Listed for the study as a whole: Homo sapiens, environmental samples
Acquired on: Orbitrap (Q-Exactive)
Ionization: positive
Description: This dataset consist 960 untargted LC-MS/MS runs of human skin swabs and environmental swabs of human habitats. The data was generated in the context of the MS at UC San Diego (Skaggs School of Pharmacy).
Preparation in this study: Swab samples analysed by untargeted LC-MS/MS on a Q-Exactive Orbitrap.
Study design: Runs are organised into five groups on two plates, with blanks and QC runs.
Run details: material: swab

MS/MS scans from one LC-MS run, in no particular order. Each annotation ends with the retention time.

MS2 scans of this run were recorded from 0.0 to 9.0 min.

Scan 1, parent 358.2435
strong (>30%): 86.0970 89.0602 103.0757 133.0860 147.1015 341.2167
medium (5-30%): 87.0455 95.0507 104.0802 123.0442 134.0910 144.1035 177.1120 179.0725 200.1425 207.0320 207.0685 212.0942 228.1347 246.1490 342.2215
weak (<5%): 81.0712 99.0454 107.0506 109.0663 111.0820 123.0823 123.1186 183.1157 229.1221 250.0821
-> Ion formula C15H36NO8+; adduct and structure open. Class: Organooxygen compounds. Confidence 0.99. RT = 2.2 min.
Assigned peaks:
- 89.0602 C4H9O2+
- 103.0757 C5H11O2+
- 123.0442 C7H7O2+
- 147.1015 C7H15O3+
- 177.1120 C8H17O4+
- 341.2167 C15H33O8+ loss of NH3

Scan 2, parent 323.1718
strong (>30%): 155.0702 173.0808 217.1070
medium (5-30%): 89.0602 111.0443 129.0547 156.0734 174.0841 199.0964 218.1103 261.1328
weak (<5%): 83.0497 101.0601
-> Ion formula C14H27O8+; adduct and structure open. Class: Fatty Acyls. Confidence 0.98. RT = 2.3 min.
Assigned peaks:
- 83.0497 C5H7O+
- 89.0602 C4H9O2+
- 101.0601 C5H9O2+
- 111.0443 C6H7O2+
- 129.0547 C6H9O3+
- 155.0702 C8H11O3+
- 173.0808 C8H13O4+
- 217.1070 C10H17O5+
- 261.1328 C12H21O6+ loss of C2H6O2

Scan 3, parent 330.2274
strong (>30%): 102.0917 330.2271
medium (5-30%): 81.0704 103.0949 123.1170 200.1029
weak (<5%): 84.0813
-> Ion C17H32NO5+, likely [M+H]+ of C17H31NO5; structure open. Confidence 0.90. RT = 2.2 min.
Assigned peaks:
- 81.0704 C6H9+
- 84.0813 C5H10N+
- 102.0917 C5H12NO+
- 123.1170 C9H15+
- 330.2271 C17H32NO5+ (precursor)
Structure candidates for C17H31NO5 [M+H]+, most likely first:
- CCOC(=O)CCC(=O)OC1CC(C)(C)N(CCO)C(C)(C)C1 (in silico) (20%)
- CCOC(=O)CCC(=O)OC(C)N1C(C)(C)CC(O)CC1(C)C (3%)
- not listed (77%)

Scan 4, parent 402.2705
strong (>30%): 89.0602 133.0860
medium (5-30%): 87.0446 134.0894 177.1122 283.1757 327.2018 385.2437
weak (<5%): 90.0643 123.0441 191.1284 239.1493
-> Ion C17H40NO9+, likely [M+NH4]+ of C17H36O9; structure open. Class: Organooxygen compounds. Confidence 0.99. RT = 2.2 min.
Assigned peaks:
- 87.0446 C4H7O2+
- 89.0602 C4H9O2+
- 123.0441 C7H7O2+
- 177.1122 C8H17O4+
- 191.1284 C9H19O4+
- 239.1493 C10H23O6+
- 283.1757 C12H27O7+
- 327.2018 C14H31O8+ loss of C3H9NO
- 385.2437 C17H37O9+ loss of NH3
Structure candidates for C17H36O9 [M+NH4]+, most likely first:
- COCCOCCOCCOCCOCCOCCOCCOCCO (10%)
- CC(O)COCCOCCOCCOCCOCCOCCOCCO (4%)
- OCCCOCCOCCOCCOCCOCCOCCOCCO (in silico) (3%)
- not listed (83%)

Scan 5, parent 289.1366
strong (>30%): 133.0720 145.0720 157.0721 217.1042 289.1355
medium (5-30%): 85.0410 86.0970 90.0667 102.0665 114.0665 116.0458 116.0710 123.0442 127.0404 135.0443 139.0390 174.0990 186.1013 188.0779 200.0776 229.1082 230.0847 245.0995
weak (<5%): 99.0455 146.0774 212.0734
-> Ion formula C8H17N8O4+; adduct and structure open. Confidence 0.98. RT = 0.6 min.
Assigned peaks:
- 102.0665 C3H8N3O+
- 114.0665 C4H8N3O+
- 116.0458 C3H6N3O2+
- 145.0720 C4H9N4O2+
- 157.0721 C5H9N4O2+
- 174.0990 C5H12N5O2+
- 188.0779 C5H10N5O3+
- 200.0776 C6H10N5O3+ loss of C2H7N3O
- 217.1042 C6H13N6O3+ loss of C2H4N2O
- 245.0995 C7H13N6O4+ loss of CH4N2
- 289.1355 C8H17N8O4+ (precursor)

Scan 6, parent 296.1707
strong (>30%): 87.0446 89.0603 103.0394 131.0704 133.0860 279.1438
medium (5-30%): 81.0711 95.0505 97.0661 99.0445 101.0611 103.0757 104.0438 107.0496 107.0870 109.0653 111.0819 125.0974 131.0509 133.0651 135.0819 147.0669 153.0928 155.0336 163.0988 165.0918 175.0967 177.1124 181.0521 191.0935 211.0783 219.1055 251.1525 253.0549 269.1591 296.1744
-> Ion C12H26NO7+, likely [M+NH4]+ of C12H22O7; structure open. Confidence 0.94. RT = 2.0 min.
Assigned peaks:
- 87.0446 C4H7O2+
- 89.0603 C4H9O2+
- 99.0445 C5H7O2+
- 103.0394 C4H7O3+
- 103.0757 C5H11O2+
- 107.0496 C7H7O+
- 109.0653 C7H9O+
- 131.0704 C6H11O3+
- 133.0651 C9H9O+
- 155.0336 C7H7O4+
- 165.0918 C10H13O2+
- 175.0967 C8H15O4+
- 177.1124 C8H17O4+
- 191.0935 C11H13NO2+•
- 269.1591 C11H25O7+ loss of HCN
- 279.1438 C12H23O7+ loss of NH3
Structure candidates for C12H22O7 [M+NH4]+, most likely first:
- 1,4,7,10,13,16-hexaoxacyclooctadecan-2-one, O=C1COCCOCCOCCOCCOCCO1 (49%)
- not listed (51%)

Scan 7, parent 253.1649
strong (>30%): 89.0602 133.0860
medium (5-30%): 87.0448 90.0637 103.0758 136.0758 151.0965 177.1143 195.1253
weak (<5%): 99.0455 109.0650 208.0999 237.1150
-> Ion C11H25O6+, likely [M+H]+ of C11H24O6; structure open. Class: Organooxygen compounds. Confidence 0.92. RT = 1.7 min.
Assigned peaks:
- 87.0448 C4H7O2+
- 89.0602 C4H9O2+
- 103.0758 C5H11O2+
- 109.0650 C7H9O+
- 151.0965 C6H15O4+

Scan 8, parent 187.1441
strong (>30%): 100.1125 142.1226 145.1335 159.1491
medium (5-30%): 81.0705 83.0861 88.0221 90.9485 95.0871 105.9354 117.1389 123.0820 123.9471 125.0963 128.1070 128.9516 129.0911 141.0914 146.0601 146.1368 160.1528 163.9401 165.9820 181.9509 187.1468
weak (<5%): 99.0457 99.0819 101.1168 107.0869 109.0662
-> Ion formula C9H19N2O2+; adduct and structure open. Confidence 1.00. RT = 1.3 min.
Assigned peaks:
- 81.0705 C6H9+
- 83.0861 C6H11+
- 100.1125 C6H14N+ loss of C3H5NO2
- 117.1389 C6H17N2+ loss of C3H2O2
- 125.0963 C8H13O+ loss of CH6N2O
- 128.1070 C7H14NO+ loss of C2H5NO
- 129.0911 C7H13O2+ loss of C2H6N2
- 141.0914 C8H13O2+ loss of CH6N2
- 142.1226 C8H16NO+ loss of CH3NO
- 145.1335 C7H17N2O+ loss of C2H2O
- 159.1491 C8H19N2O+ loss of CO

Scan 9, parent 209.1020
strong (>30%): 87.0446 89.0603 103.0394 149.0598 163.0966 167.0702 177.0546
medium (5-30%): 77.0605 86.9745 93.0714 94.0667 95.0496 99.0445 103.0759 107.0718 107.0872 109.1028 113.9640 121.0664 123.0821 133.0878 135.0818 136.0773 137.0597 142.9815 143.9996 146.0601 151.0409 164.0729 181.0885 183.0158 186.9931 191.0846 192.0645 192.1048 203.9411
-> Ion formula C8H17O6+; adduct and structure open. Confidence 0.97. RT = 0.5 min.
Assigned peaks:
- 77.0605 C3H9O2+
- 87.0446 C4H7O2+
- 89.0603 C4H9O2+
- 95.0496 C6H7O+
- 99.0445 C5H7O2+
- 103.0394 C4H7O3+
- 103.0759 C5H11O2+
- 137.0597 C8H9O2+ loss of H8O4
- 163.0966 C7H15O4+ loss of CH2O2

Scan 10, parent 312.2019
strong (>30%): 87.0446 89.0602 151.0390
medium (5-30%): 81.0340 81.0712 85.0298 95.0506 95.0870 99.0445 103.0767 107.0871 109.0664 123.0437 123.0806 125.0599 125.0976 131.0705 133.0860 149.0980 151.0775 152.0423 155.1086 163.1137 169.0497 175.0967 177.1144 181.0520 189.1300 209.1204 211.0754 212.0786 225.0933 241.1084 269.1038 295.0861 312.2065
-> Ion C13H30NO7+, likely [M+NH4]+ of C13H26O7; structure open. Confidence 0.95. RT = 2.1 min.
Assigned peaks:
- 81.0340 C5H5O+
- 87.0446 C4H7O2+
- 89.0602 C4H9O2+
- 99.0445 C5H7O2+
- 123.0437 C7H7O2+
- 123.0806 C8H11O+
- 125.0599 C7H9O2+
- 131.0705 C6H11O3+
- 151.0390 C8H7O3+
- 169.0497 C8H9O4+
Structure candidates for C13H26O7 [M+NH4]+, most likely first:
- COCCOCCOCCOCCOCCC(=O)OC (23%)
- OCCOCCOCCOCCOCCOCC1CO1 (4%)
- not listed (73%)
